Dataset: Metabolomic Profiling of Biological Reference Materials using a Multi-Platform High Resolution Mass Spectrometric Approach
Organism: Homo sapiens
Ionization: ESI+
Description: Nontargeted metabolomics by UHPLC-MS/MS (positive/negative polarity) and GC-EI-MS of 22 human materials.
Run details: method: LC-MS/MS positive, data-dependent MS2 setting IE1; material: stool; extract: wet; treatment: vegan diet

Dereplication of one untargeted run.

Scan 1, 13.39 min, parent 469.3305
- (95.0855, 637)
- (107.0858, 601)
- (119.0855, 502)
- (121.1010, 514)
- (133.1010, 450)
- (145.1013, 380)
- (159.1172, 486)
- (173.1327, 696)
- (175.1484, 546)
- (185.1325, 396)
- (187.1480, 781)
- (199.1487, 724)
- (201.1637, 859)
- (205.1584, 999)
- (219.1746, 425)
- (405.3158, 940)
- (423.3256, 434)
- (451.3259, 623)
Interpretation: Level 3: related to the [M+H-H2O]+ ion of Asiatic Acid, CC1CCC2(C(=O)O)CCC3(C)C(=CCC4C5(C)CC(O)C(O)C(C)(CO)C5CCC43C)C2C1C, with -H2 (-2.0157 Da). Ion formula C30H45O4+. The formula is firmer than the structure.
Peak formulas, by exact mass: 423.3256: C29H43O2+ (CH2O2 lost); 405.3158: C29H41O+ (CH2O2 + H2O lost); 219.1746: C15H23O+; 205.1584: C14H21O+; 201.1637: C15H21+; 199.1487: C15H19+; 187.1480: C14H19+; 185.1325: C14H17+; 175.1484: C13H19+; 173.1327: C13H17+; 159.1172: C12H15+; 145.1013: C11H13+; 133.1010: C10H13+; 121.1010: C9H13+; 119.0855: C9H11+; 107.0858: C8H11+; 95.0855: C7H11+

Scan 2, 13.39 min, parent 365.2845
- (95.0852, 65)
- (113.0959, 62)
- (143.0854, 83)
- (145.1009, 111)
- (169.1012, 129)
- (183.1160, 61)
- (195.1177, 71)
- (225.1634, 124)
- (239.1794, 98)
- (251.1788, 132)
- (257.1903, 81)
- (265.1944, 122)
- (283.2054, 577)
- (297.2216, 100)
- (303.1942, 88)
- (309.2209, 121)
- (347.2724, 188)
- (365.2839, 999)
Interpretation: Ion formula C26H37O+; adduct and structure open.
Peak formulas, by exact mass: 365.2839: C26H37O+ precursor; 347.2724: C26H35+ (H2O lost); 309.2209: C22H29O+ (C4H8 lost); 297.2216: C21H29O+ (C5H8 lost); 283.2054: C20H27O+ (C6H10 lost); 265.1944: C20H25+; 257.1903: C18H25O+; 251.1788: C19H23+; 239.1794: C18H23+; 225.1634: C17H21+; 195.1177: C15H15+; 183.1160: C14H15+; 169.1012: C13H13+; 145.1009: C11H13+; 143.0854: C11H11+; 113.0959: C7H13O+; 95.0852: C7H11+

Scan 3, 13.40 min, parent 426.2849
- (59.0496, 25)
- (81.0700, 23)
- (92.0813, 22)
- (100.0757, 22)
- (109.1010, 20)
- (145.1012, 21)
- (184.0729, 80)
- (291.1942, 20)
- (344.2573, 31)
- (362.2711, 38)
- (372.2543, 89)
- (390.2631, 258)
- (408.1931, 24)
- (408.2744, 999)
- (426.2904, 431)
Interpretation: Best ion formula, uncertain: C23H40NO6+.
Peak formulas, by exact mass: 408.2744: C23H38NO5+ (H2O lost); 390.2631: C23H36NO4+ (2 H2O lost); 372.2543: C23H34NO3+ (3 H2O lost)

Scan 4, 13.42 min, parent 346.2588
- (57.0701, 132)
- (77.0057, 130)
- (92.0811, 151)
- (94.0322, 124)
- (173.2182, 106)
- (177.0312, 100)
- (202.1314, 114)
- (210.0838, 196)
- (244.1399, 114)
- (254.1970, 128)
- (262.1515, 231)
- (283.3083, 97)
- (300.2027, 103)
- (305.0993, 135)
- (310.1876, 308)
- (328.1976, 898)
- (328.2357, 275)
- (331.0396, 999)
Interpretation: Not annotated.

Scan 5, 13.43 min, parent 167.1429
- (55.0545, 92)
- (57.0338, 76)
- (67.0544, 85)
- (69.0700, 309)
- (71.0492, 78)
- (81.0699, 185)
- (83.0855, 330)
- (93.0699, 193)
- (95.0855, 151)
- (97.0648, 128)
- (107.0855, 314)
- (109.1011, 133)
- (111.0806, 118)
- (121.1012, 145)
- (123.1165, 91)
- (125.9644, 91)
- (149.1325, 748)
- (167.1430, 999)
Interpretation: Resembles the [M+H-2H2O]+ spectrum of 12-Hydroxy lauric acid (O=C(O)CCCCCCCCCCCO, m/z 181.1587); the precursor differs by -CH2. That gives C11H19O+. Treat the relationship as a lead only.
Peak formulas, by exact mass: 167.1430: C11H19O+ precursor; 149.1325: C11H17+ (H2O lost); 123.1165: C9H15+ (C2H4O lost); 121.1012: C9H13+ (C2H6O lost); 111.0806: C7H11O+ (C4H8 lost); 109.1011: C8H13+ (C3H6O lost); 107.0855: C8H11+ (C3H8O lost); 97.0648: C6H9O+ (C5H10 lost); 95.0855: C7H11+ (C4H8O lost); 93.0699: C7H9+ (C4H10O lost); 83.0855: C6H11+ (C5H8O lost); 81.0699: C6H9+ (C5H10O lost); 71.0492: C4H7O+ (C7H12 lost); 69.0700: C5H9+ (C6H10O lost); 67.0544: C5H7+; 57.0338: C3H5O+; 55.0545: C4H7+

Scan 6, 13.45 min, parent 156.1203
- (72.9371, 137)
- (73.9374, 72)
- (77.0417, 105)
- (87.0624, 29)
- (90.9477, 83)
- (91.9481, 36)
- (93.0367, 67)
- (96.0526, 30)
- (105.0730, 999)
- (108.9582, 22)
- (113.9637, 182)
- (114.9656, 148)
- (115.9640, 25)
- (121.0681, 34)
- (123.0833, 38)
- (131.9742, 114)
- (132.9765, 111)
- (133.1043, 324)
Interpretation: No annotation.

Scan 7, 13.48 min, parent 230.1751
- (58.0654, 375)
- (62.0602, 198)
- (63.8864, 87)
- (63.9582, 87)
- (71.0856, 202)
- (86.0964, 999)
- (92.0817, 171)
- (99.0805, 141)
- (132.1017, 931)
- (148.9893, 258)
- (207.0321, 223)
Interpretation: Ion C12H24NO3+, likely [M+H]+ of C12H23NO3; structure open. Likely class: Carboxylic acids and derivatives.
Peak formulas, by exact mass: 132.1017: C6H14NO2+ (C6H10O lost); 99.0805: C6H11O+; 86.0964: C5H12N+; 71.0856: C5H11+; 62.0602: C2H8NO+; 58.0654: C3H8N+

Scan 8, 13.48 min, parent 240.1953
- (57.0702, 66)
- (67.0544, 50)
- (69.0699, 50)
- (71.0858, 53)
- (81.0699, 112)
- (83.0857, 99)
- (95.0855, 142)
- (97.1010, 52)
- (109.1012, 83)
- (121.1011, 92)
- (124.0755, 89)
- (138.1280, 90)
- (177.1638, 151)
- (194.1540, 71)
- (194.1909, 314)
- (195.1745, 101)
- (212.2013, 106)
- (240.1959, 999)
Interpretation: Best ion formula, uncertain: C14H26NO2+. This ion alone may not settle the call.
Peak formulas, by exact mass: 240.1959: C14H26NO2+ precursor; 212.2013: C13H26NO+ (CO lost); 195.1745: C13H23O+ (CH3NO lost); 194.1909: C13H24N+ (CH2O2 lost); 194.1540: C12H20NO+ (C2H6O lost); 177.1638: C13H21+ (CH5NO2 lost); 138.1280: C9H16N+; 124.0755: C7H10NO+; 121.1011: C9H13+; 109.1012: C8H13+; 97.1010: C7H13+; 95.0855: C7H11+; 83.0857: C6H11+; 81.0699: C6H9+; 71.0858: C5H11+; 69.0699: C5H9+; 67.0544: C5H7+; 57.0702: C4H9+

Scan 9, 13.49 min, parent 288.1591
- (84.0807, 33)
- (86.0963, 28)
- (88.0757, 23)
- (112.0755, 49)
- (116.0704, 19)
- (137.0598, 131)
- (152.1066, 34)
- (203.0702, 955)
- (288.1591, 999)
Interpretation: Ion formula C17H22NO3+; adduct and structure open. Likely class: Phenols.
Peak formulas, by exact mass: 288.1591: C17H22NO3+ precursor; 203.0702: C12H11O3+ (C5H11N lost); 137.0598: C8H9O2+; 112.0755: C6H10NO+

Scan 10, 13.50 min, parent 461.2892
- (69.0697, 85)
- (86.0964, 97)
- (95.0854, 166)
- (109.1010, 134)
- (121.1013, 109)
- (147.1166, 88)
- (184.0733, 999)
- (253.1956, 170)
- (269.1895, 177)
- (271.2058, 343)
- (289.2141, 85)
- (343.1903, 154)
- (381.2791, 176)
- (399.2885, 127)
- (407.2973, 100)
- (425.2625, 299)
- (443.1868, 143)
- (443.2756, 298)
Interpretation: Level 4: C27H41O6+.
Peak formulas, by exact mass: 399.2885: C26H39O3+ (CH2O3 lost); 381.2791: C26H37O2+ (CH4O4 lost); 343.1903: C21H27O4+; 271.2058: C19H27O+; 269.1895: C19H25O+; 253.1956: C19H25+; 184.0733: C9H12O4+•; 147.1166: C11H15+; 121.1013: C9H13+; 109.1010: C8H13+; 95.0854: C7H11+; 69.0697: C5H9+

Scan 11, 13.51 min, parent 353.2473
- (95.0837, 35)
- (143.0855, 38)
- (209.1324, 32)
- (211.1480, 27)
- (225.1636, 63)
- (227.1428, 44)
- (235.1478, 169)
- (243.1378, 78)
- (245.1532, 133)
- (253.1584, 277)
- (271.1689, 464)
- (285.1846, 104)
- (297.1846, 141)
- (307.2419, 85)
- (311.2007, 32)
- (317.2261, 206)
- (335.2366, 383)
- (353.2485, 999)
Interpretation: Ion formula C24H33O2+; adduct and structure open. Likely class: Steroids and steroid derivatives.
Peak formulas, by exact mass: 353.2485: C24H33O2+ precursor; 335.2366: C24H31O+ (H2O lost); 317.2261: C24H29+ (2 H2O lost); 311.2007: C21H27O2+ (C3H6 lost); 307.2419: C23H31+ (CH2O2 lost); 297.1846: C20H25O2+ (C4H8 lost); 285.1846: C19H25O2+ (C5H8 lost); 271.1689: C18H23O2+ (C6H10 lost); 253.1584: C18H21O+; 245.1532: C16H21O2+; 243.1378: C16H19O2+; 235.1478: C18H19+; 227.1428: C16H19O+; 225.1636: C17H21+; 211.1480: C16H19+; 209.1324: C16H17+; 143.0855: C11H11+

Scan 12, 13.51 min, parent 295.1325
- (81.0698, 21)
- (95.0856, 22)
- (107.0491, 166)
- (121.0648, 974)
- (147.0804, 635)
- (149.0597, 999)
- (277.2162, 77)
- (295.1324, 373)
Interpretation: Ion formula C19H19O3+; adduct and structure open.
Peak formulas, by exact mass: 295.1324: C19H19O3+ precursor; 149.0597: C9H9O2+; 147.0804: C10H11O+; 121.0648: C8H9O+; 107.0491: C7H7O+
